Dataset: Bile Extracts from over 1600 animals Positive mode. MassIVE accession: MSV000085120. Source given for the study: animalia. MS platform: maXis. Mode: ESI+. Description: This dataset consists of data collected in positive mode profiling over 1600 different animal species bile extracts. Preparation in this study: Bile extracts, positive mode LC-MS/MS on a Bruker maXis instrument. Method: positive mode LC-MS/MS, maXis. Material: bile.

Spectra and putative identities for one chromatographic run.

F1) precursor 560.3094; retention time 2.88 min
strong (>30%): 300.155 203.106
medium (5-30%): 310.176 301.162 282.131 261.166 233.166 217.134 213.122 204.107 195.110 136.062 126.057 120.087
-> Likely formula C28H41N5O7 ([M+H]+, ion C28H42N5O7+). Class: Polypeptides. Estimated probability 0.95.
Peak formulas, by exact mass: 136.062 C5H6N5+; 195.110 C5H15N4O4+; 217.134 C13H17N2O+; 233.166 C14H21N2O+; 261.166 C20H21+; 282.131 C9H20N3O7+; 301.162 C22H21O+; 310.176 C15H24N3O4+
Possible structures for C28H41N5O7 [M+H]+ (probability): CCC(C)C(NC(=O)C(N)Cc1ccccc1)C(=O)N1CCCC1C(=O)N1CCCC1C(=O)NC(CO)C(=O)O (in silico): 9%; CCC(C)C(N)C(=O)NC(Cc1ccccc1)C(=O)N1CCCC1C(=O)N1CCCC1C(=O)NC(CO)C(=O)O (in silico): 7%; CC(C)CC(NC(=O)C(N)Cc1ccccc1)C(=O)N1CCCC1C(=O)N1CCCC1C(=O)NC(CO)C(=O)O (in silico): 3%; not listed: 81%

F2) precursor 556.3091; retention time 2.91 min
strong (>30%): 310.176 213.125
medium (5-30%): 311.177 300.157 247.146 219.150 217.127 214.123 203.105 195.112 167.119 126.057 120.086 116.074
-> Likely formula C29H41N5O6 ([M+H]+, ion C29H42N5O6+). Class: Polypeptides. Estimated probability 0.93.
Peak formulas, by exact mass: 167.119 C9H15N2O+; 213.125 C10H17N2O3+; 214.123 C14H16NO+; 219.150 C13H19N2O+; 247.146 C14H19N2O2+; 300.157 C13H22N3O5+
Possible structures for C29H41N5O6 [M+H]+ (probability): CC(C)C(NC(=O)C(N)Cc1ccccc1)C(=O)N1CCCC1C(=O)N1CCCC1C(=O)N1CCCC1C(=O)O (in silico): 10%; CC(C)C(N)C(=O)NC(Cc1ccccc1)C(=O)N1CCCC1C(=O)N1CCCC1C(=O)N1CCCC1C(=O)O (in silico): 4%; not listed: 86%

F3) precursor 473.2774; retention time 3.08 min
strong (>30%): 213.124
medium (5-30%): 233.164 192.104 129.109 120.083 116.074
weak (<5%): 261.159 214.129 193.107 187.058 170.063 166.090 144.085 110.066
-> Likely formula C25H36N4O5 ([M+H]+, ion C25H37N4O5+). Class: Polypeptides. Estimated probability 0.93.
Peak formulas, by exact mass: 192.104 C11H14NO2+; 213.124 C10H17N2O3+; 233.164 C14H21N2O+
Possible structures for C25H36N4O5 [M+H]+ (probability): Ile-Phe-Pro-Pro, CCC(C)C(N)C(=O)NC(Cc1ccccc1)C(=O)N1CCCC1C(=O)N1CCCC1C(=O)O: 11%; CCC(C)C(NC(=O)C(N)Cc1ccccc1)C(=O)N1CCCC1C(=O)N1CCCC1C(=O)O (in silico): 11%; CC(C)CC(NC(=O)C(N)Cc1ccccc1)C(=O)N1CCCC1C(=O)N1CCCC1C(=O)O (in silico): 9%; not listed: 69%

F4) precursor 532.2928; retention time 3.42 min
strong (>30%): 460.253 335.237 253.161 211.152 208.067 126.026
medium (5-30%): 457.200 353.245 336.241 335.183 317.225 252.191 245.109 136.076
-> Likely formula C26H45NO8S ([M+H]+, ion C26H46NO8S+). Class: Steroids and steroid derivatives. Estimated probability 0.95.
Peak formulas, by exact mass: 136.076 C8H10NO+; 211.152 C13H23S+; 317.225 C24H29+; 335.237 C24H31O+ (loss of C2H15NO7S); 460.253 C26H38NO4S+ (loss of H8O4)

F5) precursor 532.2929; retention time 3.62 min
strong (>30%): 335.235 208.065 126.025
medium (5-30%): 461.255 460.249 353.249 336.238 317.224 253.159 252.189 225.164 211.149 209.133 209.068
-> Likely formula C26H45NO8S ([M+H]+, ion C26H46NO8S+). Class: Steroids and steroid derivatives. Estimated probability 0.99.
Peak formulas, by exact mass: 208.065 C7H14NO4S+; 209.133 C16H17+; 211.149 C16H19+; 225.164 C17H21+; 253.159 C18H21O+; 335.235 C24H31O+ (loss of C2H15NO7S); 353.249 C24H33O2+ (loss of C2H13NO6S)

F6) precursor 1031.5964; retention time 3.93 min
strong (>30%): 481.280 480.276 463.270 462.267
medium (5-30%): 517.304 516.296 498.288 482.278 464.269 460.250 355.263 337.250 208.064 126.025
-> The ion is C52H91N2O14S2+. Estimated probability 1.00.
Peak formulas, by exact mass: 208.064 C7H14NO4S+
Possible structures for C26H45NO7S [2M+H]+ (probability): taurohyocholic acid, CC(CCC(=O)NCCS(=O)(=O)O)C1CCC2C3C(O)C(O)C4CC(O)CCC4(C)C3CCC12C: 30%; not listed: 70%

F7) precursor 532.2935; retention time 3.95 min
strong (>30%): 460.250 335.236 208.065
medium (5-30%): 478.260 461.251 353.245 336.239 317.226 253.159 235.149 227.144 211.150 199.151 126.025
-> Likely formula C26H45NO8S ([M+H]+, ion C26H46NO8S+). Class: Steroids and steroid derivatives. Estimated probability 0.99.
Peak formulas, by exact mass: 199.151 C12H23S+; 208.065 C7H14NO4S+; 211.150 C16H19+; 227.144 C16H19O+; 235.149 C18H19+; 253.159 C18H21O+; 317.226 C24H29+; 335.236 C24H31O+ (loss of C2H15NO7S)
Possible structures for C26H45NO8S [M+H]+ (probability): CC(CCC(=O)NCCS(=O)(=O)O)C1CCC2(O)C3C(O)CC4CC(O)CC(O)C4(C)C3CCC12C: 4%; CC(CCC(=O)NCCS(=O)(=O)O)C1CCC2C3C(O)C(O)C4CC(O)CCC4(C)C3CC(O)C12C (in silico): 3%; CC(CCC(=O)NCCS(=O)(=O)O)C1CCC2C3C(O)CC4CC(O)CC(O)C4(C)C3CC(O)C12C (in silico): 3%; not listed: 90%

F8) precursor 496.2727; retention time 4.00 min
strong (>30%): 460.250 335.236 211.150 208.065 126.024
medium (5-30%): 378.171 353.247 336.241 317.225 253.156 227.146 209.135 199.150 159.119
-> The ion is C26H42NO6S+. Class: Steroids and steroid derivatives. Estimated probability 1.00.
Peak formulas, by exact mass: 159.119 C9H19S+; 199.150 C15H19+; 208.065 C7H14NO4S+; 209.135 C13H21S+; 211.150 C16H19+; 335.236 C24H31O+ (loss of C2H11NO5S); 353.247 C24H33O2+ (loss of C2H9NO4S); 460.250 C26H38NO4S+ (loss of 2 H2O)

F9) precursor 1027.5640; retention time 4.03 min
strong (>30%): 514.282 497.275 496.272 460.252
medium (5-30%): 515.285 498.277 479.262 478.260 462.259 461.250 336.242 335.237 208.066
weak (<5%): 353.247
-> The ion is C52H87N2O14S2+. Estimated probability 0.99.

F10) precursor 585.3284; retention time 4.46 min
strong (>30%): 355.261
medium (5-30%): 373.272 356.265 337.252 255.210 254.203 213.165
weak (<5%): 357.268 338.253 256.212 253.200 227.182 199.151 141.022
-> Cholic acid glucuronide, C30H48O11, [M+H]+, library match (level 2). SMILES CC(CCC(=O)O)C1CCC2C3C(O)CC4CC(OC5OC(C(=O)O)C(O)C(O)C5O)CCC4(C)C3CC(O)C12C Regioisomers cannot be ruled out by MS2. Compound class: Lipids and lipid-like molecules / Steroids and steroid derivatives.
Peak formulas, by exact mass: 213.165 C16H21+; 227.182 C17H23+; 255.210 C19H27+; 355.261 C24H35O2+; 373.272 C24H37O3+

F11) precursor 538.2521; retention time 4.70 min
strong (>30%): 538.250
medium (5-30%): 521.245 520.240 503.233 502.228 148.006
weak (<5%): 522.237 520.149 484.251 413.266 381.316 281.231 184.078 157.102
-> Ion C26H33FN9OS+; neutral C26H32FN9OS, RDBE 15; structure open.
Peak formulas, by exact mass: 503.233 C26H31N8OS+ (loss of H2FN); 520.240 C26H31FN9S+ (loss of H2O); 538.250 C26H33FN9OS+ precursor

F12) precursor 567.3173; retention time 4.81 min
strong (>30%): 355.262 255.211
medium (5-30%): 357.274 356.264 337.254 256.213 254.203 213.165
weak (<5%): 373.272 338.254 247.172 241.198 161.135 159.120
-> The ion is C30H47O10+. Class: Steroids and steroid derivatives. Estimated probability 1.00.
Peak formulas, by exact mass: 213.165 C16H21+; 255.211 C19H27+; 337.254 C24H33O+; 355.262 C24H35O2+; 373.272 C24H37O3+ (loss of C6H10O7)

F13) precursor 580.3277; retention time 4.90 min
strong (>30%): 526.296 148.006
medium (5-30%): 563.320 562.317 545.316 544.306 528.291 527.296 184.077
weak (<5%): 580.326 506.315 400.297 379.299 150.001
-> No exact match. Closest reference: (((3a,7a,14a)-3,7,14-trihydroxy-24-oxocholan-24-yl)amino)ethanesulfonic acid, CC(CCC(=O)NCCS(=O)(=O)O)C1CCC2(O)C3C(O)CC4CC(O)CCC4(C)C3CCC12C ([M+Na]+ 538.2809), shifted by +42.0470 (+C3H6). Ion C29H51NNaO7S+, neutral C29H51NO7S. The scaffold is a hypothesis.
Peak formulas, by exact mass: 148.006 C4H6NO3S+; 562.317 C29H49NNaO6S+ (loss of H2O); 580.326 C29H51NNaO7S+ precursor

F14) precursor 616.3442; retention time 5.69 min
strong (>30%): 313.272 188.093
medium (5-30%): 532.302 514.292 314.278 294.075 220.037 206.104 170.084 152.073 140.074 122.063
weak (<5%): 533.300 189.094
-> Likely formula C27H54NO12P ([M+H]+, ion C27H55NO12P+). Class: Glycerophospholipids. Estimated probability 0.91.
Peak formulas, by exact mass: 188.093 C8H14NO4+; 206.104 C8H16NO5+; 220.037 C7H11NO5P+; 313.272 C19H37O3+; 514.292 C26H45NO7P+ (loss of CH10O5); 532.302 C26H47NO8P+ (loss of CH8O4)
Possible structures for C27H54NO12P [M+H]+ (probability): CCCCCCCCCCCCCCCC(=O)OCC(O)COP(=O)(O)OCCNCC1(O)OCC(O)C(O)C1O: 41%; CCCCCCCCCCCCCCCC(=O)OC(CO)COP(=O)(O)OCCNCC1(O)OCC(O)C(O)C1O: 13%; not listed: 46%

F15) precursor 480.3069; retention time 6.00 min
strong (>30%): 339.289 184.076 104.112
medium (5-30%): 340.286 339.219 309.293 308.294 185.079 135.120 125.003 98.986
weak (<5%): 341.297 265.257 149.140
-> The ion is C23H47NO7P+. Class: Glycerophospholipids. Estimated probability 1.00.
Peak formulas, by exact mass: 98.986 H4O4P+; 184.076 C12H10NO+; 308.294 C20H38NO+ (loss of C3H9O6P); 339.289 C21H39O3+ (loss of C2H8NO4P); 340.286 C20H38NO3+ (loss of C3H9O4P)

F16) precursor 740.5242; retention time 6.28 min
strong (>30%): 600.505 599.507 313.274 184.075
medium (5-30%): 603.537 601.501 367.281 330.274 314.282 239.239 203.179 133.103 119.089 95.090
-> The ion is C41H75NO8P+. Class: Glycerophospholipids. Estimated probability 1.00.
Peak formulas, by exact mass: 133.103 C10H13+; 203.179 C15H23+; 239.239 C16H31O+; 313.274 C19H37O3+; 599.507 C39H67O4+ (loss of C2H8NO4P); 603.537 C39H71O4+ (loss of C2H4NO4P)

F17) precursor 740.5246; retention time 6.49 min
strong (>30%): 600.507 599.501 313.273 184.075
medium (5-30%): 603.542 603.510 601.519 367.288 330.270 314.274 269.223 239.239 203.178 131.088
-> The ion is C41H75NO8P+. Class: Glycerophospholipids. Estimated probability 1.00.
Peak formulas, by exact mass: 203.178 C15H23+; 239.239 C16H31O+; 313.273 C19H37O3+; 599.501 C39H67O4+ (loss of C2H8NO4P); 601.519 C39H69O4+ (loss of C2H6NO4P); 603.510 C35H72O5P+ (loss of C6H3NO3); 603.542 C39H71O4+ (loss of C2H4NO4P)

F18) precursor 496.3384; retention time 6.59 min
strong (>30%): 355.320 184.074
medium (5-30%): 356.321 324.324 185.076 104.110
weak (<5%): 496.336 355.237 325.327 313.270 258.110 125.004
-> The ion is C24H51NO7P+. Class: Glycerophospholipids. Estimated probability 1.00.
Peak formulas, by exact mass: 184.074 C5H15NO4P+; 355.320 C22H43O3+ (loss of C2H8NO4P); 496.336 C24H51NO7P+ precursor

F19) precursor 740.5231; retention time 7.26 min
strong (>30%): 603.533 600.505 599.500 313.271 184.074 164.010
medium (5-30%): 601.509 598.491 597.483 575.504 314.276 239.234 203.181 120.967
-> The ion is C41H75NO8P+. Class: Glycerophospholipids. Estimated probability 0.99.
Peak formulas, by exact mass: 184.074 C5H15NO4P+; 203.181 C15H23+; 575.504 C37H67O4+ (loss of C4H8NO4P)

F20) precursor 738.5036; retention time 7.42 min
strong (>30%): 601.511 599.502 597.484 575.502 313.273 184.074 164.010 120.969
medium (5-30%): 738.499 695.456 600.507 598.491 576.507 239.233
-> The ion is C39H74NNaO8P+. Class: Glycerophospholipids. Estimated probability 0.96.
Peak formulas, by exact mass: 120.969 C2H2O4P+; 313.273 C19H37O3+; 597.484 C37H66NaO4+ (loss of C2H8NO4P); 599.502 C37H68NaO4+ (loss of C2H6NO4P); 738.499 C39H74NNaO8P+ precursor

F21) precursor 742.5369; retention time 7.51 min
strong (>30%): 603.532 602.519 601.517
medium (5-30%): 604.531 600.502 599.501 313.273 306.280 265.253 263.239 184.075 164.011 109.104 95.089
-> The ion is C41H77NO8P+. Class: Glycerophospholipids. Estimated probability 0.99.
Peak formulas, by exact mass: 164.011 C4H7NO4P+; 263.239 C18H31O+; 265.253 C18H33O+; 306.280 C20H36NO+; 313.273 C19H37O3+; 601.517 C39H69O4+ (loss of C2H8NO4P); 604.531 C38H70NO4+ (loss of C3H7O4P)

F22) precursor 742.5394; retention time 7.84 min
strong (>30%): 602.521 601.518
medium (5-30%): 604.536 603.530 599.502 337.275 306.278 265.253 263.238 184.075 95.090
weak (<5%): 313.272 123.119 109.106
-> The ion is C41H77NO8P+. Class: Glycerophospholipids. Estimated probability 0.99.
Peak formulas, by exact mass: 263.238 C18H31O+; 265.253 C18H33O+; 306.278 C20H36NO+; 337.275 C21H37O3+; 599.502 C39H67O4+ (loss of C2H10NO4P); 601.518 C39H69O4+ (loss of C2H8NO4P)

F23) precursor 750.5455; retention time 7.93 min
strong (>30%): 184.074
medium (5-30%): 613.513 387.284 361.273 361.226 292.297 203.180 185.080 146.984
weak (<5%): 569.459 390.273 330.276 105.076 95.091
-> The ion is C43H77NO7P+. Class: Glycerophospholipids. Estimated probability 0.95.
Peak formulas, by exact mass: 146.984 C4H4O4P+; 184.074 C5H15NO4P+; 203.180 C15H23+; 361.273 C23H37O3+

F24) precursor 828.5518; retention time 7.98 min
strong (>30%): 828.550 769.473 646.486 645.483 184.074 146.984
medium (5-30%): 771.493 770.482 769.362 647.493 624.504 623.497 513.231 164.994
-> The ion is C46H80NNaO8P+. Class: Glycerophospholipids. Estimated probability 0.98.
Peak formulas, by exact mass: 146.984 C4H4O4P+; 164.994 C2H7NaO5P+; 769.473 C43H71NaO8P+ (loss of C3H9N); 770.482 C42H70NNaO8P+ (loss of C4H10); 771.493 C43H73NaO8P+ (loss of C3H7N); 828.550 C46H80NNaO8P+ precursor

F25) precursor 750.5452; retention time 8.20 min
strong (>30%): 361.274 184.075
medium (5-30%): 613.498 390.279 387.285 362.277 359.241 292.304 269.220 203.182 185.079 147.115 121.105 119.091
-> The ion is C43H77NO7P+. Class: Glycerophospholipids. Estimated probability 0.99.
Peak formulas, by exact mass: 361.274 C23H37O3+; 613.498 C36H70O5P+ (loss of C7H7NO2)

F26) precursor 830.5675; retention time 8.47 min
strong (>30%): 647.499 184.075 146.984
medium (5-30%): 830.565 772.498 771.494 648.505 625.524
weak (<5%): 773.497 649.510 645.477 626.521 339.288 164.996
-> The ion is C46H82NNaO8P+. Class: Glycerophospholipids. Estimated probability 0.94.
Peak formulas, by exact mass: 146.984 C4H4O4P+; 771.494 C43H73NaO8P+ (loss of C3H9N); 830.565 C46H82NNaO8P+ precursor

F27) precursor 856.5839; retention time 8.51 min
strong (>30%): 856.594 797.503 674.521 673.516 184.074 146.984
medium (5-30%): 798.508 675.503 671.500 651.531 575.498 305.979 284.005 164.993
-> The ion is C48H84NNaO8P+. Class: Glycerophospholipids. Estimated probability 0.97.
Peak formulas, by exact mass: 146.984 C4H4O4P+; 164.993 C2H7NaO5P+; 856.594 C48H84NNaO8P+ precursor

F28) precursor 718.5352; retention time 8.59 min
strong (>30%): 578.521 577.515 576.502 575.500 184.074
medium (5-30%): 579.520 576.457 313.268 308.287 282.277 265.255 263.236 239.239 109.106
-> The ion is C39H77NO8P+. Class: Glycerophospholipids. Estimated probability 0.99.
Peak formulas, by exact mass: 184.074 C5H15NO4P+; 239.239 C16H31O+; 263.236 C18H31O+; 265.255 C18H33O+

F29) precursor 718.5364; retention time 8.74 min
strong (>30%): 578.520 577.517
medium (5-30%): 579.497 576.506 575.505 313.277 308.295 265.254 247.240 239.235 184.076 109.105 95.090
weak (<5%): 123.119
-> The ion is C39H77NO8P+. Class: Glycerophospholipids. Estimated probability 0.99.
Peak formulas, by exact mass: 184.076 C12H10NO+; 265.254 C18H33O+; 308.295 C20H38NO+; 575.505 C37H67O4+ (loss of C2H10NO4P); 579.497 C36H67O5+ (loss of C3H10NO3P)

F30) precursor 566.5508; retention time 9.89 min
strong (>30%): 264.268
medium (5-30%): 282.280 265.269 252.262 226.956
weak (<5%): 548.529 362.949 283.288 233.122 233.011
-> Cer 18:1;O2/18:0, C36H71NO3, [M+H]+; ceramide by its class-specific fragments.
Peak formulas, by exact mass: 264.268 C18H34N+; 282.280 C18H36NO+
